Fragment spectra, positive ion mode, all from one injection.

Scan(Spectrum="F1", ParentMz=138.0539, Z="1+", mz=np.array([51.0231, 52.0318, 53.0389, 55.9333, 65.0404, 66.0324, 77.0364, 78.0338, 79.0418, 81.9376, 92.0479, 93.0580, 94.0650, 95.0684]), abundance=np.array([38, 18, 30, 22, 35, 18, 16, 97, 45, 19, 100, 80, 25, 28]), ion=["C4H3+ (loss of C3H5NO2)", "", "C4H5+ (loss of C3H3NO2)", "", "", "C4H4N+ (loss of C3H4O2)", "", "C5H4N+ (loss of C2H4O2)", "", "", "C6H6N+ (loss of CH2O2)", "", "C6H8N+ (loss of CO2)", ""])
-> Ion formula C7H8NO2+; adduct and structure open. Class: Pyridines and derivatives. (p = 1.00). Retention 14 s.

Scan(Spectrum="F2", ParentMz=138.0539, Z="1+", mz=np.array([53.0373, 58.0642, 65.0377, 67.0520, 78.0327, 81.0537, 81.9392, 83.9330, 92.0506, 93.0523, 94.0655, 96.0778, 97.0827, 138.0554]), abundance=np.array([7, 10, 16, 9, 16, 15, 20, 6, 44, 13, 71, 9, 8, 100]), ion=["C4H5+ (loss of C3H3NO2)", "", "C5H5+ (loss of C2H3NO2)", "", "C5H4N+ (loss of C2H4O2)", "", "", "", "C6H6N+ (loss of CH2O2)", "", "C6H8N+ (loss of CO2)", "", "", "C7H8NO2+ precursor"])
-> Ion formula C7H8NO2+; adduct and structure open. Class: Pyridines and derivatives. (p = 1.00). Retention 16 s.

Scan(Spectrum="F3", ParentMz=138.0539, Z="1+", mz=np.array([52.0293, 53.0384, 55.9332, 65.0380, 66.0342, 66.0462, 77.0365, 78.0315, 79.0410, 81.9365, 91.0405, 92.0499, 93.0585, 94.0653]), abundance=np.array([26, 38, 50, 100, 23, 29, 19, 25, 41, 28, 13, 51, 31, 27]), ion=["", "C4H5+ (loss of C3H3NO2)", "", "C5H5+ (loss of C2H3NO2)", "C4H4N+ (loss of C3H4O2)", "", "", "", "", "", "", "C6H6N+ (loss of CH2O2)", "", "C6H8N+ (loss of CO2)"])
-> Ion formula C7H8NO2+; adduct and structure open. Class: Pyridines and derivatives. (p = 1.00). Retention 18 s.

Scan(Spectrum="F4", ParentMz=116.1428, Z="1+", mz=np.array([58.0661, 59.0724, 72.0827, 74.0968, 74.9351, 88.9054, 89.0360, 90.9068, 91.0536, 104.9671, 116.1416]), abundance=np.array([51, 85, 4, 100, 4, 3, 11, 4, 17, 6, 42]), ion=["C3H8N+ (loss of C4H10)", "", "", "C4H12N+ (loss of C3H6)", "", "", "", "", "", "", "C7H18N+ precursor"])
-> Ion formula C7H18N+; adduct and structure open. Class: Organonitrogen compounds. (p = 1.00). Retention 24 s.

Scan(Spectrum="F5", ParentMz=132.1009, Z="1+", mz=np.array([58.0655, 59.0722, 60.0802, 72.9345, 73.0272, 77.0354, 79.0551, 81.0098, 92.8973, 108.0428, 117.0538, 118.0399, 119.0371, 132.1006]), abundance=np.array([57, 37, 15, 3, 30, 2, 6, 3, 4, 10, 2, 3, 2, 100]), ion=["C3H8N+ (loss of C3H6O2)", "", "C3H10N+ (loss of C3H4O2)", "", "C3H5O2+ (loss of C3H9N)", "", "C6H7+ (loss of 2 H2O + NH3)", "", "", "", "", "", "", "C6H14NO2+ precursor"])
-> Ion formula C6H14NO2+; adduct and structure open. Class: Organonitrogen compounds. (p = 1.00). Retention 27 s.
Structure candidates for C6H13NO2 [M+H]+, most likely first: Beta-alanine betaine, C[N+](C)(C)CCC(=O)[O-] 44%; not listed 56%

Scan(Spectrum="F6", ParentMz=138.0905, Z="1+", mz=np.array([53.0383, 54.0409, 65.0370, 67.0547, 77.0375, 79.0347, 79.0543, 80.0487, 81.0628, 93.0570, 94.0654, 95.0724, 108.0797, 109.0869]), abundance=np.array([24, 12, 13, 35, 40, 10, 10, 29, 11, 35, 100, 19, 27, 10]), ion=["C4H5+ (loss of C4H7NO)", "", "C5H5+ (loss of C3H7NO)", "C5H7+ (loss of C3H5NO)", "C6H5+ (loss of C2H7NO)", "", "C6H7+ (loss of C2H5NO)", "C5H6N+ (loss of C3H6O)", "", "", "C6H8N+ (loss of C2H4O)", "", "C7H10N+ (loss of CH2O)", ""])
-> Ion C8H12NO+, likely [M+H]+ of C8H11NO; structure open. (p = 0.94). Retention 31 s.

Scan(Spectrum="F7", ParentMz=138.0539, Z="1+", mz=np.array([51.0224, 52.0283, 55.9335, 60.9860, 65.0381, 66.0453, 67.0543, 77.0377, 78.0365, 80.0509, 81.9389, 92.0512, 93.0554, 94.0636]), abundance=np.array([100, 23, 64, 41, 95, 60, 25, 31, 29, 29, 27, 57, 32, 23]), ion=["C4H3+ (loss of C3H5NO2)", "", "", "", "C5H5+ (loss of C2H3NO2)", "", "C5H7+ (loss of C2HNO2)", "C6H5+ (loss of CH3NO2)", "", "", "", "", "", "C6H8N+ (loss of CO2)"])
-> Ion formula C7H8NO2+; adduct and structure open. Class: Pyridines and derivatives. (p = 1.00). Retention 52 s.

Scan(Spectrum="F8", ParentMz=123.0798, Z="1+", mz=np.array([55.0520, 55.9361, 57.0683, 67.0539, 69.0343, 77.0383, 78.0431, 79.0524, 81.0688, 93.0705, 95.0468, 95.0865, 108.0572, 123.0798]), abundance=np.array([8, 10, 7, 22, 21, 16, 14, 42, 11, 6, 7, 15, 24, 100]), ion=["", "", "C4H9+ (loss of C4H2O)", "C5H7+ (loss of C3H4O)", "C4H5O+ (loss of C4H6)", "C6H5+ (loss of C2H6O)", "", "C6H7+ (loss of C2H4O)", "C6H9+ (loss of C2H2O)", "C7H9+ (loss of CH2O)", "", "C7H11+ (loss of CO)", "", "C8H11O+ precursor"])
-> Ion formula C8H11O+; adduct and structure open. (p = 0.98). Retention 74 s.

Scan(Spectrum="F9", ParentMz=484.3816, Z="1+", mz=np.array([71.0846, 89.0608, 133.0848, 177.1130, 179.1251, 265.1656, 273.2339, 327.2021, 333.2712, 467.3570, 468.3630, 469.3608, 470.3631, 484.3810]), abundance=np.array([10, 29, 19, 9, 6, 4, 8, 22, 5, 45, 29, 5, 5, 100]), ion=["C5H11+", "C4H9O2+", "C6H13O3+", "C8H17O4+", "", "C12H25O6+", "", "C14H31O8+", "", "C24H51O8+ (loss of NH3)", "", "", "", "C24H54NO8+ precursor"])
-> Ion C24H54NO8+, likely [M+NH4]+ of C24H50O8; structure open. Class: Organooxygen compounds. (p = 0.96). Retention 143 s.
Structure candidates for C24H50O8 [M+NH4]+, most likely first: CCCCCCCCCCOCCOCCOCCOCCOCCOCCOCCO 48%; CCCCCC(CCC)COCCOCCOCCOCCOCCOCCOCCO 4%; CC(C)CCCCCCCOCCOCCOCCOCCOCCOCCOCCO 3%; not listed 45%

Scan(Spectrum="F10", ParentMz=349.2931, Z="1+", mz=np.array([57.0703, 59.0459, 71.0856, 73.0634, 85.1032, 86.1016, 89.0591, 90.0627, 107.0668, 133.0859, 134.0833, 151.0928, 177.1133, 195.1192]), abundance=np.array([16, 5, 18, 9, 19, 7, 100, 10, 10, 14, 5, 6, 5, 7]), ion=["C4H9+", "", "C5H11+", "C4H9O+", "", "", "", "", "", "", "", "", "", ""])
-> Ion C19H41O5+, likely [M+H]+ of C19H40O5; structure open. Class: Organooxygen compounds. (p = 0.95). Retention 152 s.
Structure candidates for C19H40O5 [M+H]+, most likely first: 2-[2-[2-(2-undecoxyethoxy)ethoxy]ethoxy]ethanol, CCCCCCCCCCCOCCOCCOCCOCCO 30%; 2-[2-[2-[2-(3-methyldecoxy)ethoxy]ethoxy]ethoxy]ethanol, CCCCCCCC(C)CCOCCOCCOCCOCCO 6%; 2-[2-[2-[2-(2-methyldecoxy)ethoxy]ethoxy]ethoxy]ethanol, CCCCCCCCC(C)COCCOCCOCCOCCO 5%; 2-[2-[2-[2-(9-methyldecoxy)ethoxy]ethoxy]ethoxy]ethanol, CC(C)CCCCCCCCOCCOCCOCCOCCO 4%; 2-[2-[2-[2-(4-methyldecoxy)ethoxy]ethoxy]ethoxy]ethanol, CCCCCCC(C)CCCOCCOCCOCCOCCO 3%; not listed 52%

Scan(Spectrum="F11", ParentMz=242.2821, Z="1+", mz=np.array([57.0689, 58.0733, 70.0627, 71.0859, 72.0891, 83.0862, 85.1008, 86.1006, 189.0477, 189.1604, 227.1274, 242.2811]), abundance=np.array([100, 6, 2, 41, 7, 5, 12, 3, 3, 4, 1, 8]), ion=["C4H9+", "", "", "C5H11+", "", "C6H11+", "C6H13+", "", "", "", "", "C16H36N+ precursor"])
-> Ion formula C16H36N+; adduct and structure open. Class: Organonitrogen compounds. (p = 1.00). Retention 155 s.

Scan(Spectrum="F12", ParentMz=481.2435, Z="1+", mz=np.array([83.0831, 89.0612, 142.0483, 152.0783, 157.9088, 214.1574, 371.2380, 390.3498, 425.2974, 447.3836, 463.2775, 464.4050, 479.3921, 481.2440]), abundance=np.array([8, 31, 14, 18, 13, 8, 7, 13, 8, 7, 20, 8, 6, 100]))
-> Unknown. Retention 181 s.

Scan(Spectrum="F13", ParentMz=663.4510, Z="1+", mz=np.array([57.0697, 152.0585, 380.6946, 439.1983, 495.2665, 496.2701, 551.3239, 552.3298, 553.3378, 607.3864, 608.3920, 609.3949, 610.3926, 663.4527]), abundance=np.array([8, 2, 2, 9, 24, 7, 49, 24, 5, 100, 49, 8, 2, 91]), ion=["", "", "", "", "C30H40O4P+", "", "", "", "C34H50O4P+", "C38H56O4P+ (loss of C4H8)", "", "", "", "C42H64O4P+ precursor"])
-> Level 3: C42H63O4P | [M+H]+ | Tris(2,4-di-tert-butylphenyl)phosphate or isomer | CC(C)(C)c1ccc(OP(=O)(Oc2ccc(C(C)(C)C)cc2C(C)(C)C)Oc2ccc(C(C)(C)C)cc2C(C)(C)C)c(C(C)(C)C)c1. Compound class: Organic acids and derivatives > Organic phosphoric acids and derivatives. Retention 230 s.

Scan(Spectrum="F14", ParentMz=132.1009, Z="1+", mz=np.array([58.0655, 59.0725, 60.0804, 61.0800, 73.0293, 90.8997, 92.9017, 107.0528, 132.1006]), abundance=np.array([75, 36, 38, 4, 36, 7, 2, 2, 100]), ion=["C3H8N+ (loss of C3H6O2)", "", "C3H10N+ (loss of C3H4O2)", "", "C3H5O2+ (loss of C3H9N)", "", "", "", "C6H14NO2+ precursor"])
-> Ion formula C6H14NO2+; adduct and structure open. Class: Organonitrogen compounds. (p = 1.00). Retention 262 s.
Structure candidates for C6H13NO2 [M+H]+, most likely first: Beta-alanine betaine, C[N+](C)(C)CCC(=O)[O-] 53%; not listed 47%

Scan(Spectrum="F15", ParentMz=132.1009, Z="1+", mz=np.array([55.0153, 58.0649, 58.9560, 59.0718, 60.0801, 73.0294, 75.9369, 77.0386, 79.9456, 90.9004, 107.8456, 108.0542, 119.0323, 132.1022]), abundance=np.array([4, 100, 2, 74, 43, 21, 3, 6, 2, 4, 1, 4, 3, 92]), ion=["", "C3H8N+ (loss of C3H6O2)", "", "", "C3H10N+ (loss of C3H4O2)", "C3H5O2+ (loss of C3H9N)", "", "", "", "", "", "", "", "C6H14NO2+ precursor"])
-> Ion formula C6H14NO2+; adduct and structure open. Class: Organonitrogen compounds. (p = 1.00). Retention 268 s.
Structure candidates for C6H13NO2 [M+H]+, most likely first: Beta-alanine betaine, C[N+](C)(C)CCC(=O)[O-] 53%; not listed 47%

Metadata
Source: Antarctic bacteria
Mass spectrometer: Agilent QTOF
Title: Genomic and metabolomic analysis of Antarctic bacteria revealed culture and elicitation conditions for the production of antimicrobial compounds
Tags: Metabolome, Antarctic, Bacteria
